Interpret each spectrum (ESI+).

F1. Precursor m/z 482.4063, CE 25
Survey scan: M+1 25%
89.0602 = 100
133.0862 = 48
177.1128 = 27
283.1756 = 68 C12H27O7+
Annotation: Likely formula C25H52O7 ([M+NH4]+, ion C25H56NO7+). Likely class: Organooxygen compounds. (p = 0.93). Eluted at 5.2 min.
Candidates for C25H52O7 [M+NH4]+, with the chance of each: 28% CCCCCCCCCCCCCOCCOCCOCCOCCOCCOCCO; 6% CCCCCCCCCCCC(C)OCCOCCOCCOCCOCCOCCO (in silico); 66% not listed

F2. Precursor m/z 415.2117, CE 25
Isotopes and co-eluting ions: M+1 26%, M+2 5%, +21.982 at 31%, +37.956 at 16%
119.0859 = 100 C9H11+
Annotation: Composition C24H31O6+; not identified further. (p = 0.92). Eluted at 3.3 min.
Candidates, with the chance of each: 30% Schizandrin, COc1cc2c(c(OC)c1OC)-c1c(cc(OC)c(OC)c1OC)CC(C)(O)C(C)C2 as [M+H-H2O]+; 6% Dimethyldibenzylidene sorbitol, Cc1ccc(C2OC3COC(c4ccc(C)c(C)c4)OC3C(C(O)CO)O2)cc1C as [M+H]+; 3% CCc1ccc(C2OC3COC(c4ccc(CC)cc4)OC3C(C(O)CO)O2)cc1 as [M+H]+; 61% not listed

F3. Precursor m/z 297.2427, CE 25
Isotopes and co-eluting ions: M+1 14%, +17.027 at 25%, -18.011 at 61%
81.0704 = 20 C6H9+
93.0705 = 17 C7H9+
95.0861 = 19 C7H11+
109.1021 = 19 C8H13+
110.8607 = 14
135.1170 = 14 C10H15+
169.1594 = 16 C11H21O+
251.2378 = 14 C17H31O+ loss of CH2O2
261.2220 = 25 C18H29O+ loss of 2 H2O
279.2327 = 100 C18H31O2+ loss of H2O
297.2418 = 17 precursor
Annotation: Composition C18H33O3+; not identified further. (p = 1.00). Eluted at 5.5 min.

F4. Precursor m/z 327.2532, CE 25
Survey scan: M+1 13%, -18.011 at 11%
81.0707 = 42 C6H9+
89.0605 = 100
95.0864 = 37 C7H11+
95.9248 = 36
109.0511 = 48 C3H9O4+
127.1119 = 51 C8H15O+
129.9874 = 45
271.2267 = 75
275.8993 = 48
327.2531 = 86 precursor
Annotation: Composition C19H35O4+; not identified further. (p = 0.94). Eluted at 4.0 min.
Candidates, with the chance of each: 18% bempedoic acid, CC(C)(CCCCCC(O)CCCCCC(C)(C)C(=O)O)C(=O)O as [M+H-H2O]+; 4% 1,2-dihydroxyheptadec-16-yn-4-yl acetate, C#CCCCCCCCCCCCC(CC(O)CO)OC(C)=O as [M+H]+; 4% Avocadyne Acetate, C#CCCCCCCCCCCCC(O)CC(O)COC(C)=O as [M+H]+; 3% Avocadyne 2-acetate, C#CCCCCCCCCCCCC(O)CC(CO)OC(C)=O as [M+H]+; 71% not listed

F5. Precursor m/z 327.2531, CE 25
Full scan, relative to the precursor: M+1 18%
81.0705 = 42 C6H9+
89.0606 = 44
95.0861 = 31 C7H11+
109.1014 = 50 C8H13+
127.1120 = 38 C8H15O+
133.0863 = 39
172.0703 = 30
209.9897 = 27
327.2537 = 100 precursor
Annotation: Composition C19H35O4+; not identified further. (p = 1.00). Eluted at 3.4 min.

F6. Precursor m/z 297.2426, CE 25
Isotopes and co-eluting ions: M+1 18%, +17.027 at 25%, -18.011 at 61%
81.0706 = 19 C6H9+
95.0862 = 45 C7H11+
107.0861 = 18 C8H11+
109.1018 = 18 C8H13+
121.1017 = 28 C9H13+
135.1169 = 17 C10H15+
159.0082 = 15
165.0007 = 14
190.9991 = 14
233.2264 = 20
243.2112 = 26 C18H27+ loss of 3 H2O
261.2214 = 21
272.2324 = 15
279.2324 = 100 C18H31O2+ loss of H2O
Annotation: Composition C18H33O3+; not identified further. (p = 1.00). Eluted at 3.9 min.

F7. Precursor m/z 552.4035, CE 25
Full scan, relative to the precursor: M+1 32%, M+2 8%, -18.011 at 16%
104.1075 = 82 C5H14NO+
140.0808 = 14
175.9167 = 15
184.0728 = 100
398.3256 = 15
534.3896 = 27
552.4051 = 25 precursor
Annotation: LPC 20:0, C28H58NO7P, [M+H]+; lysophosphatidylcholine by its class-specific fragments. Eluted at 3.8 min.

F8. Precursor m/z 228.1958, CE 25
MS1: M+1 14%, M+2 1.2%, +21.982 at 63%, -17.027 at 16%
81.0706 = 34 C6H9+
83.0862 = 46 C6H11+
93.0706 = 13 C7H9+
95.0861 = 96 C7H11+
97.0653 = 9 C6H9O+
97.1017 = 36 C7H13+
105.0705 = 9 C8H9+
107.0860 = 9 C8H11+
109.1016 = 74 C8H13+
111.0808 = 14 C7H11O+
119.0859 = 20 C9H11+
123.1172 = 9 C9H15+
133.1014 = 22 C10H13+ loss of C3H13NO2
135.1170 = 9 C10H15+ loss of C3H11NO2
137.0963 = 12
147.1170 = 17 C11H15+ loss of C2H11NO2
151.1481 = 16 C11H19+ loss of C2H7NO2
175.1483 = 100 C13H19+ loss of 2 H2O + NH3
193.1589 = 49 C13H21O+ loss of H2O + NH3
210.1850 = 13
211.1693 = 14
228.1962 = 22 precursor
Annotation: Composition C13H26NO2+; not identified further. Likely class: Fatty Acyls. (p = 1.00). Eluted at 3.2 min.

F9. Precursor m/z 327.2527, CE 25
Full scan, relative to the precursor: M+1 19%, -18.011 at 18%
81.0705 = 100 C6H9+
89.0605 = 83
111.1170 = 38 C8H15+
127.1116 = 59 C8H15O+
327.2541 = 89 precursor
Annotation: Composition C19H35O4+; not identified further. (p = 0.96). Eluted at 4.9 min.

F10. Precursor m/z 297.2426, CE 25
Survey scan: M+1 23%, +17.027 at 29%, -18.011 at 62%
81.0706 = 29 C6H9+
93.0705 = 13 C7H9+
95.0860 = 28 C7H11+
97.0653 = 16 C6H9O+
109.1017 = 17 C8H13+
113.0970 = 14 C7H13O+
121.1019 = 14 C9H13+
169.1579 = 18
224.0371 = 12
243.2104 = 24
261.2218 = 26 C18H29O+ loss of 2 H2O
279.2326 = 100 C18H31O2+ loss of H2O
297.2419 = 28 precursor
Annotation: Composition C18H33O3+; not identified further. (p = 1.00). Eluted at 4.7 min.

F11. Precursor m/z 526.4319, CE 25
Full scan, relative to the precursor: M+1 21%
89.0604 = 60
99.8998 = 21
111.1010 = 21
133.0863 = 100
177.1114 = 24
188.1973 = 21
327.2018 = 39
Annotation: Likely formula C27H56O8 ([M+NH4]+, ion C27H60NO8+). Likely class: Organooxygen compounds. (p = 0.95). Eluted at 5.0 min.
Candidates for C27H56O8 [M+NH4]+, with the chance of each: 19% CCCCCCCCCCCCCOCCOCCOCCOCCOCCOCCOCCO; 10% CCCCCCCCCCCC(C)OCCOCCOCCOCCOCCOCCOCCO (in silico); 71% not listed

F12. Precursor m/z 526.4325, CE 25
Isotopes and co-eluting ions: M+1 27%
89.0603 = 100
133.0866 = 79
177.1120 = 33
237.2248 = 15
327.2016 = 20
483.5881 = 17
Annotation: Likely formula C27H56O8 ([M+NH4]+, ion C27H60NO8+). Likely class: Organooxygen compounds. (p = 0.97). Eluted at 5.4 min.
Candidates for C27H56O8 [M+NH4]+, with the chance of each: 19% CCCCCCCCCCCCCOCCOCCOCCOCCOCCOCCOCCO; 10% CCCCCCCCCCCC(C)OCCOCCOCCOCCOCCOCCOCCO (in silico); 71% not listed

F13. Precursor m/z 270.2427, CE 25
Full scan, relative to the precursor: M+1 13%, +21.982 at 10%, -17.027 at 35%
83.0862 = 35 C6H11+
95.0863 = 37 C7H11+
97.1017 = 43 C7H13+
109.1013 = 32 C8H13+
121.1011 = 39 C9H13+
133.1013 = 41 C10H13+
175.1483 = 100 C13H19+ loss of C3H13NO2
193.1590 = 78 C13H21O+ loss of C3H11NO
228.1963 = 74 C13H26NO2+ loss of C3H6
252.2025 = 72
270.2444 = 61 precursor
Annotation: Composition C16H32NO2+; not identified further. (p = 0.98). Eluted at 3.2 min.

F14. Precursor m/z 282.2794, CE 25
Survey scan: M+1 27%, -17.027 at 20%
97.1013 = 26 C7H13+
122.1523 = 19
148.1137 = 17
247.2428 = 19 C18H31+ loss of H2O + NH3
265.2537 = 25 C18H33O+ loss of NH3
282.2789 = 100 precursor
Annotation: Composition C18H36NO+; not identified further. (p = 1.00). Eluted at 5.1 min.

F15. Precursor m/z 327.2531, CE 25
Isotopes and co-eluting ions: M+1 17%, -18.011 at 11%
81.0924 = 43
83.0863 = 46 C6H11+
89.0605 = 67
109.1014 = 60 C8H13+
127.1123 = 95 C8H15O+
133.0861 = 53
327.2529 = 100 precursor
Annotation: Best ion formula, uncertain: C19H35O4+. (p = 0.63). Eluted at 5.0 min.

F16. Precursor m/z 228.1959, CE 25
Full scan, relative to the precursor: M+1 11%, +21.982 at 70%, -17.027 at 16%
81.0706 = 37 C6H9+
83.0863 = 48 C6H11+
93.0707 = 16 C7H9+
95.0861 = 100 C7H11+
97.0651 = 13 C6H9O+
97.1017 = 39 C7H13+
107.0859 = 14 C8H11+
109.1017 = 74 C8H13+
111.0808 = 18 C7H11O+
111.1168 = 11 C8H15+
119.0858 = 18 C9H11+
123.0812 = 13 C8H11O+
123.1167 = 13 C9H15+
133.1014 = 22 C10H13+ loss of C3H13NO2
137.0961 = 17
147.1167 = 16 C11H15+ loss of C2H11NO2
151.1488 = 17 C11H19+ loss of C2H7NO2
175.1484 = 94 C13H19+ loss of 2 H2O + NH3
193.1591 = 45 C13H21O+ loss of H2O + NH3
210.1851 = 20
211.1885 = 10
228.1960 = 24 precursor
Annotation: Composition C13H26NO2+; not identified further. Likely class: Fatty Acyls. (p = 1.00). Eluted at 3.3 min.

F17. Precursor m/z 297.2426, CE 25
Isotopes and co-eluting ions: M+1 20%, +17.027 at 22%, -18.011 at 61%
81.0708 = 32 C6H9+
95.0863 = 34 C7H11+
99.0806 = 18 C6H11O+
107.0860 = 22 C8H11+
109.1018 = 29 C8H13+
121.1019 = 28 C9H13+
135.1164 = 22
137.1160 = 15
141.1276 = 22 C9H17O+
223.2017 = 17
261.2206 = 28
279.2323 = 100 C18H31O2+ loss of H2O
Annotation: Composition C18H33O3+; not identified further. (p = 1.00). Eluted at 4.5 min.

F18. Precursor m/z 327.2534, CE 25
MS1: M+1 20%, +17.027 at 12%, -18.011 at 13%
89.0602 = 40
95.0866 = 22 C7H11+
109.1017 = 29 C8H13+
123.1174 = 25 C9H15+
127.1118 = 52 C8H15O+
248.0580 = 23
327.2534 = 100 precursor
Annotation: Composition C19H35O4+; not identified further. (p = 0.97). Eluted at 5.3 min.

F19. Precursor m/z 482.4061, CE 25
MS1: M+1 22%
89.0605 = 100
133.0862 = 72
158.1765 = 25
164.1972 = 25
197.1529 = 25
283.1760 = 75 C12H27O7+
Annotation: Likely formula C25H52O7 ([M+NH4]+, ion C25H56NO7+). Likely class: Organooxygen compounds. (p = 0.96). Eluted at 5.3 min.
Candidates for C25H52O7 [M+NH4]+, with the chance of each: 30% CCCCCCCCCCCCCOCCOCCOCCOCCOCCOCCO; 4% CCCCCCCCCCCC(C)OCCOCCOCCOCCOCCOCCO (in silico); 3% CC(C)CCCCCCCCCCOCCOCCOCCOCCOCCOCCO; 63% not listed

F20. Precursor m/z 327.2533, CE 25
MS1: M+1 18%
81.0706 = 35 C6H9+
89.0602 = 52
95.0864 = 49 C7H11+
127.1122 = 42 C8H15O+
133.0863 = 65
327.2529 = 100 precursor
Annotation: Composition C19H35O4+; not identified further. (p = 0.96). Eluted at 5.4 min.
Candidates for C19H34O4 [M+H]+, with the chance of each: 13% Avocadyne Acetate, C#CCCCCCCCCCCCC(O)CC(O)COC(C)=O; 87% not listed

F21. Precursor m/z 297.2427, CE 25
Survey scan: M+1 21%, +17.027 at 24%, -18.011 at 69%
81.0705 = 21 C6H9+
85.1017 = 15 C6H13+
95.0860 = 39 C7H11+
97.1017 = 13 C7H13+
121.1014 = 17 C9H13+
149.1331 = 17 C11H17+
227.2872 = 12
237.0710 = 14
261.2193 = 18
279.2323 = 100 C18H31O2+ loss of H2O
Annotation: Composition C18H33O3+; not identified further. (p = 1.00). Eluted at 3.7 min.

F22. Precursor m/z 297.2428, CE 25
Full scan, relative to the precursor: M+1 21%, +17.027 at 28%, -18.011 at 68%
81.0706 = 21 C6H9+
95.0862 = 40 C7H11+
107.0860 = 12 C8H11+
109.1015 = 14 C8H13+
121.1017 = 15 C9H13+
123.1172 = 14 C9H15+
135.1177 = 25 C10H15+
155.1431 = 12 C10H19O+
169.1598 = 14 C11H21O+
215.2533 = 11
243.2109 = 16
251.2381 = 13 C17H31O+ loss of CH2O2
261.2214 = 25
279.2324 = 100 C18H31O2+ loss of H2O
Annotation: Composition C18H33O3+; not identified further. (p = 1.00). Eluted at 5.1 min.

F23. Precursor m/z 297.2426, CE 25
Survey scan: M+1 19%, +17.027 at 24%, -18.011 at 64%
95.0861 = 24 C7H11+
107.0861 = 11 C8H11+
121.1016 = 18 C9H13+
141.1282 = 11 C9H17O+
169.1587 = 24 C11H21O+
227.1210 = 10
233.2282 = 10 C17H29+ loss of CH2O2 + H2O
243.2105 = 19
251.2381 = 14 C17H31O+ loss of CH2O2
261.2223 = 18 C18H29O+ loss of 2 H2O
279.2323 = 100 C18H31O2+ loss of H2O
297.2419 = 16 precursor
Annotation: Composition C18H33O3+; not identified further. (p = 1.00). Eluted at 3.3 min.

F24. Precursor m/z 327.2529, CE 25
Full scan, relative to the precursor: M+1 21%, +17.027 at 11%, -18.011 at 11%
81.0704 = 61 C6H9+
89.0604 = 40
127.1121 = 78 C8H15O+
314.2792 = 43
327.2528 = 100 precursor
Annotation: Composition C19H35O4+; not identified further. (p = 0.95). Eluted at 4.2 min.

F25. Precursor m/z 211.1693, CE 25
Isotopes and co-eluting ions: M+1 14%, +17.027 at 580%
81.0707 = 43 C6H9+
83.0863 = 35 C6H11+
85.0655 = 10 C5H9O+
91.0546 = 13 C7H7+
93.0709 = 13 C7H9+
95.0861 = 100 C7H11+
97.0653 = 22 C6H9O+
97.1019 = 26 C7H13+
105.0702 = 14 C8H9+
107.0858 = 11 C8H11+
109.1018 = 58 C8H13+
111.0809 = 10 C7H11O+
119.0860 = 29
123.0802 = 12 C8H11O+ loss of C5H12O
133.1010 = 36 C10H13+ loss of C3H10O2
137.0964 = 10 C9H13O+ loss of C4H10O
147.1169 = 19 C11H15+ loss of C2H8O2
149.1329 = 10 C11H17+ loss of C2H6O2
151.1483 = 15 C11H19+ loss of C2H4O2
175.1484 = 90 C13H19+ loss of 2 H2O
193.1590 = 34 C13H21O+ loss of H2O
211.1691 = 21 precursor
Annotation: Composition C13H23O2+; not identified further. (p = 1.00). Eluted at 3.2 min.

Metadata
Sample origin: Homo sapiens
MS platform: Thermo Q Exactive Orbitrap
Strain: RCC4
Extract: methanol-chloroform lipid extraction
Genotype: STBD1 knockdown (shSTBD1)
Method: positive ion mode
Medium: DMEM with 10% fetal bovine serum
Material: renal cancer cells
Title: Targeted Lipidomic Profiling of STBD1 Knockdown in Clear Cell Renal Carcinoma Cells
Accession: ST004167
